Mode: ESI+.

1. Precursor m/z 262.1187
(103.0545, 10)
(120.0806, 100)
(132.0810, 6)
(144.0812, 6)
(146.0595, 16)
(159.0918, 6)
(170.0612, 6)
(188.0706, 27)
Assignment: C13H16N3O3+; most likely C13H15N3O3 as [M+H]+. No structure assigned. Likely class: Carboxylic acids and derivatives. Confidence 0.95. Retention time: 98 s.
Annotated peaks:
  188.0706 C11H10NO2+
  159.0918 C10H11N2+
  146.0595 C9H8NO+
  144.0812 C10H10N+
  132.0810 C9H10N+
  120.0806 C8H10N+
  103.0545 C8H7+
Structure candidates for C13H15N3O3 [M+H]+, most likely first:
  Glycyl-tryptophan, NCC(=O)NC(Cc1c[nH]c2ccccc12)C(=O)O 0.36
  not listed 0.64

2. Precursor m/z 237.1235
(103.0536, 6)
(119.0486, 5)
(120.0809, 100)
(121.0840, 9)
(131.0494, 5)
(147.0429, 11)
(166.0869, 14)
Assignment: C12H17N2O3+; most likely C12H16N2O3 as [M+H]+. No structure assigned. Likely class: Carboxylic acids and derivatives. Confidence 0.96. Retention time: 57 s.
Annotated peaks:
  166.0869 C9H12NO2+
  131.0494 C9H7O+
  120.0809 C8H10N+
  119.0486 C8H7O+
  103.0536 C8H7+
Structure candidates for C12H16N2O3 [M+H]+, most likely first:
  2-(ethylcarbamoylamino)-3-phenylpropanoic acid, CCNC(=O)NC(Cc1ccccc1)C(=O)O 0.14
  Ala-phe, CC(N)C(=O)NC(Cc1ccccc1)C(=O)O 0.11
  beta-Ala-Phe, NCCC(=O)NC(Cc1ccccc1)C(=O)O 0.05
  not listed 0.70

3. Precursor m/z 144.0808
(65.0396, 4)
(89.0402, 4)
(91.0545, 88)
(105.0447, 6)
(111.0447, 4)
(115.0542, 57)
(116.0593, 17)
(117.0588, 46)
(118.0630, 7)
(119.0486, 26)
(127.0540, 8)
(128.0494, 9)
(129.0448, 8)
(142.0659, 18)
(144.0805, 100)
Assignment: Ion formula C10H10N+; adduct and structure open. Likely class: Indoles and derivatives. Confidence 1.00. Retention time: 72 s.
Annotated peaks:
  144.0805 C10H10N+ (precursor)
  128.0494 C9H6N+
  127.0540 C10H7+
  115.0542 C9H7+
  91.0545 C7H7+

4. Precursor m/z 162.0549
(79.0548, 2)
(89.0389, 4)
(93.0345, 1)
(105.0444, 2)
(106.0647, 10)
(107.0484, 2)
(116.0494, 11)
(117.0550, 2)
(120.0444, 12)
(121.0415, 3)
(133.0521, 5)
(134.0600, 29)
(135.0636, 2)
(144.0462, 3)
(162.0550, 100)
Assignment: C9H8NO2+; most likely C9H7NO2 as [M+H]+. No structure assigned. Confidence 0.95. Retention time: 50 s.
Annotated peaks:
  162.0550 C9H8NO2+ (precursor)
  134.0600 C8H8NO+
  133.0521 C8H7NO+•
  120.0444 C7H6NO+
  116.0494 C8H6N+
  107.0484 C7H7O+
  106.0647 C7H8N+
  93.0345 C6H5O+
  89.0389 C7H5+
  79.0548 C6H7+

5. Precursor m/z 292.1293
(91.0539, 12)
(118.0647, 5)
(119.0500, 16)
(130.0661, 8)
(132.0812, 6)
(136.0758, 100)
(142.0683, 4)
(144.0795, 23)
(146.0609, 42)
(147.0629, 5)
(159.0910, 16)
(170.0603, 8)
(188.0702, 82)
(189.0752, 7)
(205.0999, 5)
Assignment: Ion formula C14H18N3O4+; adduct and structure open. Likely class: Carboxylic acids and derivatives. Confidence 0.99. Retention time: 90 s.
Annotated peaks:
  188.0702 C11H10NO2+
  170.0603 C11H8NO+
  159.0910 C10H11N2+
  146.0609 C9H8NO+
  136.0758 C8H10NO+
  132.0812 C9H10N+
  130.0661 C9H8N+
  119.0500 C8H7O+
  118.0647 C8H8N+
  91.0539 C7H7+
Structure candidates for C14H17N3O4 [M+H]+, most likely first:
  NC(CO)C(=O)NC(Cc1c[nH]c2ccccc12)C(=O)O 0.30
  Trp-Ser, NC(Cc1c[nH]c2ccccc12)C(=O)NC(CO)C(=O)O 0.03
  not listed 0.67

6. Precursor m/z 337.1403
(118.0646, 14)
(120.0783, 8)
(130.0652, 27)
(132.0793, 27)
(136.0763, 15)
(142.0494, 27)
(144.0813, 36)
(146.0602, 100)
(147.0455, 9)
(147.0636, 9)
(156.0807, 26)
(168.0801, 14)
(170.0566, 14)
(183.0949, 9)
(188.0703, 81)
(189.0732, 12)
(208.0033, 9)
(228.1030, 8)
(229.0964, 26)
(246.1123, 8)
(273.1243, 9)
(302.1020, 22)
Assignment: C16H21N2O6+; most likely C16H20N2O6 as [M+H]+. No structure assigned. Confidence 0.97. Retention time: 64 s.
Annotated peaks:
  302.1020 C16H16NO5+
  273.1243 C15H17N2O3+
  246.1123 C14H16NO3+
  229.0964 C13H13N2O2+
  188.0703 C11H10NO2+
  170.0566 C8H10O4+•
  168.0801 C12H10N+
  156.0807 C11H10N+
  146.0602 C9H8NO+
  144.0813 C10H10N+
  142.0494 C6H8NO3+
  136.0763 C8H10NO+
  130.0652 C9H8N+
  118.0646 C8H8N+
Structure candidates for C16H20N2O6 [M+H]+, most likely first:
  NC(Cc1cn(C2OCC(O)C(O)C2O)c2ccccc12)C(=O)O 0.11
  NC(Cc1cn(C2OC(CO)C(O)C2O)c2ccccc12)C(=O)O (in silico) 0.09
  O=C(O)C1Cc2c([nH]c3ccccc23)C(C(O)C(O)C(O)CO)N1 0.08
  NC(Cc1c(C2OCC(O)C(O)C2O)[nH]c2ccccc12)C(=O)O 0.07
  not listed 0.65

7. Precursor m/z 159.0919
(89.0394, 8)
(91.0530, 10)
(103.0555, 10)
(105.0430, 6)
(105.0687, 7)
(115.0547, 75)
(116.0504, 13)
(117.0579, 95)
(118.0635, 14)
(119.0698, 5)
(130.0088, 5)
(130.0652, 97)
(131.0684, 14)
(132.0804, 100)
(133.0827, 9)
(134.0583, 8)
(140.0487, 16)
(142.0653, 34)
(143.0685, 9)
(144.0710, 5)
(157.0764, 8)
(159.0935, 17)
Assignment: C10H11N2+; most likely C10H10N2 as [M+H]+. No structure assigned. Likely class: Indoles and derivatives. Confidence 0.94. Retention time: 58 s.
Annotated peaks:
  159.0935 C10H11N2+ (precursor)
  142.0653 C10H8N+
  132.0804 C9H10N+
  130.0652 C9H8N+
  117.0579 C8H7N+•
  116.0504 C8H6N+
  115.0547 C9H7+
  89.0394 C7H5+
Structure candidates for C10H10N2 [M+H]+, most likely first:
  1,2,3,4-tetrahydropyrrolo[2,3-b]indole, c1ccc2c3c([nH]c2c1)NCC3 0.39
  3-(aziridin-2-yl)-1H-indole, c1ccc2c(C3CN3)c[nH]c2c1 0.10
  2-(1H-indol-3-yl)ethanimine, N=CCc1c[nH]c2ccccc12 0.06
  not listed 0.45

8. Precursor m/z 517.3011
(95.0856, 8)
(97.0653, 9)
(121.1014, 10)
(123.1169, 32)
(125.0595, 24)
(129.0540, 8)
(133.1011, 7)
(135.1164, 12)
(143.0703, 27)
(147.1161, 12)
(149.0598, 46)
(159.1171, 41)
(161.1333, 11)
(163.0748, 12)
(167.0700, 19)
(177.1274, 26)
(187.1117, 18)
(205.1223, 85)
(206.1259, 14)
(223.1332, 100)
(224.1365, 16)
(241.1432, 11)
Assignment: Ion formula C26H45O10+; adduct and structure open. Confidence 0.99. Retention time: 113 s.
Annotated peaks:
  241.1432 C13H21O4+
  223.1332 C13H19O3+
  205.1223 C13H17O2+
  187.1117 C13H15O+
  177.1274 C12H17O+
  167.0700 C9H11O3+
  163.0748 C10H11O2+
  161.1333 C12H17+
  159.1171 C12H15+
  149.0598 C9H9O2+
  147.1161 C11H15+
  143.0703 C7H11O3+
  135.1164 C10H15+
  133.1011 C10H13+
  129.0540 C6H9O3+
  125.0595 C7H9O2+
  123.1169 C9H15+
  121.1014 C9H13+
  97.0653 C6H9O+
  95.0856 C7H11+

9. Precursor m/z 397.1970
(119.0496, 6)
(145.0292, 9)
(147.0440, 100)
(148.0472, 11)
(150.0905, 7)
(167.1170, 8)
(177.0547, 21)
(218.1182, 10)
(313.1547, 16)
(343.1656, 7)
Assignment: C19H29N2O7+; most likely C19H28N2O7 as [M+H]+. No structure assigned. Likely class: Cinnamic acids and derivatives. Confidence 0.94. Retention time: 74 s.
Annotated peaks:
  343.1656 C19H23N2O4+
  313.1547 C18H21N2O3+
  218.1182 C13H16NO2+
  177.0547 C10H9O3+
  167.1170 C9H15N2O+
  150.0905 C9H12NO+
  147.0440 C9H7O2+
  145.0292 C9H5O2+
  119.0496 C8H7O+
Structure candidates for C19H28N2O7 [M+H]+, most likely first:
  O=C(C=Cc1ccc(O)cc1)NCCCCNCC(=O)C(O)C(O)C(O)CO (in silico) 0.22
  not listed 0.78

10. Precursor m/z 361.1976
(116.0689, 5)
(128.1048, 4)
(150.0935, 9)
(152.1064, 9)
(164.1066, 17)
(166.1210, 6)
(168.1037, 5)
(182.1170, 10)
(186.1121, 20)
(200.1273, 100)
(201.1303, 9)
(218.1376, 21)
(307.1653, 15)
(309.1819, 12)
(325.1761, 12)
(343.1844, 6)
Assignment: Ion formula C16H29N2O7+; adduct and structure open. Confidence 0.93. Retention time: 85 s.
Annotated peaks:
  325.1761 C16H25N2O5+
  307.1653 C16H23N2O4+
  200.1273 C10H18NO3+
  186.1121 C9H16NO3+
  182.1170 C10H16NO2+
  164.1066 C10H14NO+
  152.1064 C9H14NO+

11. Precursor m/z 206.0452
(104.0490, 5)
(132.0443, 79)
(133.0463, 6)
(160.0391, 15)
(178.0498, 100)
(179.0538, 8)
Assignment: Putatively xanthurenic acid (C10H7NO4, [M+H]+): O=C(O)c1cc(=O)c2cccc(O)c2[nH]1. Compound class: Organoheterocyclic compounds > Quinolines and derivatives. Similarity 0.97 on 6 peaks. Retention time: 65 s.
Annotated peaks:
  178.0498 C9H8NO3+
  160.0391 C9H6NO2+
  132.0443 C8H6NO+
  104.0490 C7H6N+

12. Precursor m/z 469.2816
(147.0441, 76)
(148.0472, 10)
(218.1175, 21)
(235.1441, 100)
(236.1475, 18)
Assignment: Ion formula C26H37N4O4+; adduct and structure open. Likely class: Cinnamic acids and derivatives. Confidence 0.97. Retention time: 72 s.
Annotated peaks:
  235.1441 C13H19N2O2+
  218.1175 C13H16NO2+
  147.0441 C9H7O2+

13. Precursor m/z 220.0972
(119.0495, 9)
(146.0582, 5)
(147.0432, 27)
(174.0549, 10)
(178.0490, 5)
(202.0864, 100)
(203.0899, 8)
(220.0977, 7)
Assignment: Ion formula C12H14NO3+; adduct and structure open. Confidence 1.00. Retention time: 77 s.
Annotated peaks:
  220.0977 C12H14NO3+ (precursor)
  202.0864 C12H12NO2+
  178.0490 C9H8NO3+
  174.0549 C10H8NO2+
  147.0432 C9H7O2+
  119.0495 C8H7O+

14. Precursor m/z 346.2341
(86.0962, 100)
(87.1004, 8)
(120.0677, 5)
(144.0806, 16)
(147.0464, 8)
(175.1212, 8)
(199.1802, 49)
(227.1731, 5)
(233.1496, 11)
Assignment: C16H32N3O5+; most likely C16H31N3O5 as [M+H]+. No structure assigned. Likely class: Polypeptides. Confidence 0.96. Retention time: 93 s.
Annotated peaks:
  233.1496 C10H21N2O4+
  199.1802 C11H23N2O+
  144.0806 C10H10N+
  86.0962 C5H12N+

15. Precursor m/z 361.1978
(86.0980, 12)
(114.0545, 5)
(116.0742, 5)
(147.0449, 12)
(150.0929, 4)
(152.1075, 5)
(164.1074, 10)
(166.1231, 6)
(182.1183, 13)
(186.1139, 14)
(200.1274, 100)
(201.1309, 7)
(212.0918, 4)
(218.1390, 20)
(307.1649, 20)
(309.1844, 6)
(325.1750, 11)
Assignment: Ion formula C16H29N2O7+; adduct and structure open. Confidence 0.93. Retention time: 86 s.
Annotated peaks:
  325.1750 C16H25N2O5+
  307.1649 C16H23N2O4+
  218.1390 C10H20NO4+
  212.0918 C10H14NO4+
  200.1274 C10H18NO3+
  182.1183 C10H16NO2+
  166.1231 C10H16NO+
  164.1074 C10H14NO+
  152.1075 C9H14NO+
  147.0449 C9H7O2+
  114.0545 C5H8NO2+

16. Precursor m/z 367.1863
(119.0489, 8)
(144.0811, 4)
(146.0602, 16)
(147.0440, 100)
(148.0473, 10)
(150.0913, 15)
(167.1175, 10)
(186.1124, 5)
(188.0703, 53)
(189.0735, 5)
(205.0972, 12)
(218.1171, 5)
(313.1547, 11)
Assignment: C18H27N2O6+; most likely C18H26N2O6 as [M+H]+. No structure assigned. Confidence 0.94. Retention time: 54 s.
Annotated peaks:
  313.1547 C18H21N2O3+
  218.1171 C13H16NO2+
  205.0972 C11H13N2O2+
  188.0703 C11H10NO2+
  186.1124 C9H16NO3+
  167.1175 C9H15N2O+
  150.0913 C9H12NO+
  147.0440 C9H7O2+
  146.0602 C9H8NO+
  144.0811 C10H10N+
  119.0489 C8H7O+

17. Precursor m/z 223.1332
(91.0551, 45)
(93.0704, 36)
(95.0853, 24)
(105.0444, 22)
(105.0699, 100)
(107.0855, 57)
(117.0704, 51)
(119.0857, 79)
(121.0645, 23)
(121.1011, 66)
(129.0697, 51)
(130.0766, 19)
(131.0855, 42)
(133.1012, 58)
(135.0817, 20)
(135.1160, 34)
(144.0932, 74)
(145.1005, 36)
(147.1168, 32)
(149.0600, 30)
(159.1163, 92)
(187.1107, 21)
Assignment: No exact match. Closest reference: a known compound, CC1C(=O)CC2C3CCC(C(=O)O)C12CC3(C)CO ([M+H-H2O]+ 249.1485), shifted by -26.0157 (-C2H2). 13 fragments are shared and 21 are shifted. Ion formula C13H19O3+. The scaffold is a hypothesis. Retention time: 109 s.
Annotated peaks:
  159.1163 C12H15+
  147.1168 C11H15+
  145.1005 C11H13+
  144.0932 C11H12+•
  135.1160 C10H15+
  133.1012 C10H13+
  131.0855 C10H11+
  129.0697 C10H9+
  121.1011 C9H13+
  121.0645 C8H9O+
  119.0857 C9H11+
  117.0704 C9H9+
  107.0855 C8H11+
  105.0699 C8H9+
  95.0853 C7H11+
  93.0704 C7H9+
  91.0551 C7H7+

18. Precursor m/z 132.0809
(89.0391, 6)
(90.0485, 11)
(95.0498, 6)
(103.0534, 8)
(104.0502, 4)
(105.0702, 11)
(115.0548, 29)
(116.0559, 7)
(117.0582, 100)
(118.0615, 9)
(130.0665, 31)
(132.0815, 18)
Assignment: Ion formula C9H10N+; adduct and structure open. May be an in-source fragment. Confidence 0.92. Retention time: 96 s.
Annotated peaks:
  132.0815 C9H10N+ (precursor)
  117.0582 C8H7N+•
  115.0548 C9H7+
  105.0702 C8H9+
  104.0502 C7H6N+
  103.0534 C8H7+
  89.0391 C7H5+

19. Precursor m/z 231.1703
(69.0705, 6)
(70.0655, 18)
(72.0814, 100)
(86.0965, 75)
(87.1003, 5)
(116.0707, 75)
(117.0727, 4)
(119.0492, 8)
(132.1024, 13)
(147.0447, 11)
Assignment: C11H23N2O3+; most likely C11H22N2O3 as [M+H]+. No structure assigned. Likely class: Carboxylic acids and derivatives. Confidence 0.98. Retention time: 54 s.
Annotated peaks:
  132.1024 C6H14NO2+
  119.0492 C8H7O+
  116.0707 C5H10NO2+
  86.0965 C5H12N+
  72.0814 C4H10N+
  70.0655 C4H8N+
  69.0705 C5H9+

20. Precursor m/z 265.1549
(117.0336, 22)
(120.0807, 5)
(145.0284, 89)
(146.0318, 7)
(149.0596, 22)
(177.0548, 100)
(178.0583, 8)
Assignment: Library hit: Feruloylputrescine; C14H20N2O3; [M+H]+; COc1cc(C=CC(=O)NCCCCN)ccc1O. Retention time: 64 s.
Annotated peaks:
  177.0548 C10H9O3+ feruloyl acylium
  149.0596 C9H9O2+
  145.0284 C9H5O2+
  117.0336 C8H5O+

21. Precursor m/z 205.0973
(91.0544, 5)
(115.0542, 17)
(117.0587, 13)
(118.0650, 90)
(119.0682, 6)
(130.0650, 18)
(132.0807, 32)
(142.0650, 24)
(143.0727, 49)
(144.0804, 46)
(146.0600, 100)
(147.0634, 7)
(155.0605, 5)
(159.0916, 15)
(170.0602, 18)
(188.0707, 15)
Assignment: C11H12N2O2, seen as [M+H]+. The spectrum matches Tryptophan, NC(Cc1c[nH]c2ccccc12)C(=O)O (MSI level 2). Compound class: Organoheterocyclic compounds > Indoles and derivatives. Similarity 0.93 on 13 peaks. Retention time: 55 s.
Annotated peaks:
  188.0707 C11H10NO2+
  170.0602 C11H8NO+
  159.0916 C10H11N2+ tryptophan immonium
  146.0600 C9H8NO+
  144.0804 C10H10N+
  143.0727 C10H9N+•
  142.0650 C10H8N+
  132.0807 C9H10N+
  130.0650 C9H8N+ indolylmethyl (quinolinium)
  118.0650 C8H8N+
  115.0542 C9H7+
  91.0544 C7H7+

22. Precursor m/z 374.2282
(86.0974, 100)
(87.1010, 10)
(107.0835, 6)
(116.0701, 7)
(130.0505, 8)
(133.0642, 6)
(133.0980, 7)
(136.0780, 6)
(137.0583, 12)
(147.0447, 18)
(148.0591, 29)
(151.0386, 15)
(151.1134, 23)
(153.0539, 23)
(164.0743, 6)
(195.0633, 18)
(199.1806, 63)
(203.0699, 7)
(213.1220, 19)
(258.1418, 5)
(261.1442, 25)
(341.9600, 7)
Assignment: Ion formula C17H32N3O6+; adduct and structure open. Confidence 0.91. Retention time: 79 s.
Annotated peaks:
  261.1442 C11H21N2O5+
  203.0699 C12H11O3+
  199.1806 C11H23N2O+
  195.0633 C8H9N3O3+•
  153.0539 C8H9O3+
  151.0386 C8H7O3+
  147.0447 C9H7O2+
  137.0583 C6H7N3O+•
  133.0980 C5H13N2O2+
  133.0642 C9H9O+
  130.0505 C5H8NO3+
  116.0701 C5H10NO2+
  86.0974 C5H12N+
Structure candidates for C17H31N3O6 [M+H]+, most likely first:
  Leu-Leu-Glu, CC(C)CC(N)C(=O)NC(CC(C)C)C(=O)NC(CCC(=O)O)C(=O)O 0.13
  Ile-Ile-Glu, CCC(C)C(N)C(=O)NC(C(=O)NC(CCC(=O)O)C(=O)O)C(C)CC 0.11
  Leu-Ile-Glu, CCC(C)C(NC(=O)C(N)CC(C)C)C(=O)NC(CCC(=O)O)C(=O)O 0.08
  Ile-Leu-Glu, CCC(C)C(N)C(=O)NC(CC(C)C)C(=O)NC(CCC(=O)O)C(=O)O 0.07
  not listed 0.61

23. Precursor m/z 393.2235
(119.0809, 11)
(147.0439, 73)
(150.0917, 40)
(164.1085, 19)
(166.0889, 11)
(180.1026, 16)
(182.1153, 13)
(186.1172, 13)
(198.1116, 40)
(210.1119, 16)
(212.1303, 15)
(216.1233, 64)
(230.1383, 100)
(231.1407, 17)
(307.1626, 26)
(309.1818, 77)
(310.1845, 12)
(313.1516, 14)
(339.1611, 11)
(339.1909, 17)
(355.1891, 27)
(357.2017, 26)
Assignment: C17H33N2O8+; most likely C17H32N2O8 as [M+H]+. No structure assigned. Likely class: Carboxylic acids and derivatives. Confidence 0.91. Retention time: 87 s.
Annotated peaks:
  357.2017 C17H29N2O6+
  339.1909 C17H27N2O5+
  313.1516 C15H23NO6+•
  309.1818 C16H25N2O4+
  230.1383 C11H20NO4+
  216.1233 C10H18NO4+
  212.1303 C14H16N2+•
  210.1119 C11H16NO3+
  198.1116 C10H16NO3+
  180.1026 C10H14NO2+
  150.0917 C9H12NO+
  147.0439 C9H7O2+
  119.0809 C4H11N2O2+

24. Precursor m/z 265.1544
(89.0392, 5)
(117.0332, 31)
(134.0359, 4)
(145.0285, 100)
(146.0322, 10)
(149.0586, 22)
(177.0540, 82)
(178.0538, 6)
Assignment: [M+H]+ of C14H20N2O3: Feruloylputrescine, COc1cc(C=CC(=O)NCCCCN)ccc1O, or an isomer much like it. Likely class: Cinnamic acids and derivatives. Confidence 0.97. Retention time: 72 s.
Annotated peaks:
  177.0540 C10H9O3+
  145.0285 C9H5O2+
  117.0332 C8H5O+
  89.0392 C7H5+
Structure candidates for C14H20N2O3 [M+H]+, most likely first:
  Feruloylputrescine, COc1cc(C=CC(=O)NCCCCN)ccc1O 0.48
  not listed 0.52

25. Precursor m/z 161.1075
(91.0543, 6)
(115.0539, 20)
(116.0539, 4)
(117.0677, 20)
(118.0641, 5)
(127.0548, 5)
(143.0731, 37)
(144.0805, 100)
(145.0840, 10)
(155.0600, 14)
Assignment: Ion formula C10H13N2+; adduct and structure open. Likely class: Indoles and derivatives. May be an in-source fragment. Confidence 1.00. Retention time: 75 s.
Annotated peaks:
  144.0805 C10H10N+
  143.0731 C10H9N+•
  115.0539 C9H7+
  91.0543 C7H7+

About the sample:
Source given for the study: food metagenome
Mass spectrometer: maXis
Study design: Global FoodOmics survey of fruit and vegetable metabolomes from many different foods, extracted with ethanol and profiled by untargeted LC-MS/MS. Each food item is a separate sample, with blanks and a standard mix as controls.
Method: dilution 1x
Extract: ethanol
Project: GFOP - Food - Plate16 fruit/veg
